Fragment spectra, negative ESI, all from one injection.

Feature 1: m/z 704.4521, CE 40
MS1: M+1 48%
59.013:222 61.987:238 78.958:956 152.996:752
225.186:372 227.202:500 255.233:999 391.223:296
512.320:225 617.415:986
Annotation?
[M-H]- of PS 14:1_16:0, C36H68NO10P (rule-based lipid annotation). Chain lengths come from the fragments; sn-positions and double-bond positions are open. Elutes at 3.9 min.
Peak assignments: m/z 255.233 C16H31O2-; m/z 227.202 C14H27O2-; m/z 225.186 C14H25O2-; m/z 152.996 C3H6O5P-; m/z 78.958 O3P-; m/z 59.013 C2H3O2-

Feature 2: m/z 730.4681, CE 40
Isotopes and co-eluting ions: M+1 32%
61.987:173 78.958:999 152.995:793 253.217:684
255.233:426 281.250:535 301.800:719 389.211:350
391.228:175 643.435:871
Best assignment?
phosphatidylserine; PS 16:1_16:1; C38H70NO10P; [M-H]-. Elutes at 4.0 min.
Peak assignments: m/z 643.435 C35H64O8P- loss of C3H5NO2; m/z 391.228 C26H31O3-; m/z 389.211 C26H29O3-; m/z 255.233 C16H31O2-; m/z 253.217 C16H29O2-; m/z 152.995 C3H6O5P-

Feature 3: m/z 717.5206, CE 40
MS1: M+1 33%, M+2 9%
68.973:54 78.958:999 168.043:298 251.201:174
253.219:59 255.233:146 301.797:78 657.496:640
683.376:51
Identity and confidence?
SM 32:2;O2, C37H73N2O6P, [M+HCOO]-; sphingomyelin by its class-specific fragments. Elutes at 3.9 min.
Peak assignments: m/z 657.496 C36H70N2O6P- loss of C2H4O2; m/z 255.233 C16H31O2-; m/z 251.201 C16H27O2-; m/z 168.043 C4H11NO4P-

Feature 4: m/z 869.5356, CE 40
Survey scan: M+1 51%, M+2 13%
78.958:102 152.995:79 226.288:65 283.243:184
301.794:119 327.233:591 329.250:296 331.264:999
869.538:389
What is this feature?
Lipid: PG 44:10 (C50H79O10P, [M-H]-). Elutes at 4.0 min.
Peak assignments: m/z 869.538 C50H78O10P- precursor; m/z 331.264 C22H35O2-; m/z 327.233 C22H31O2-; m/z 283.243 C21H31-

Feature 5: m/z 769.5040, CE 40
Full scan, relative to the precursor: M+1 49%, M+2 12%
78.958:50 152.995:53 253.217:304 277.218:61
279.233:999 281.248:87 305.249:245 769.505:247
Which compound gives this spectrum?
[M-H]- of PG 18:2_18:2, C42H75O10P (rule-based lipid annotation). Double-bond positions are not determined. Elutes at 4.0 min.
Peak assignments: m/z 769.505 C42H74O10P- precursor; m/z 281.248 C18H33O2-; m/z 279.233 C18H31O2-; m/z 277.218 C18H29O2-; m/z 253.217 C16H29O2-; m/z 152.995 C3H6O5P-

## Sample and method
Source: Homo sapiens
MS platform: Thermo Q Exactive HF hybrid Orbitrap
This injection: time: 4 days; strain: A549; treatment: mock infection (DMEM only); material: A549 cells
Title: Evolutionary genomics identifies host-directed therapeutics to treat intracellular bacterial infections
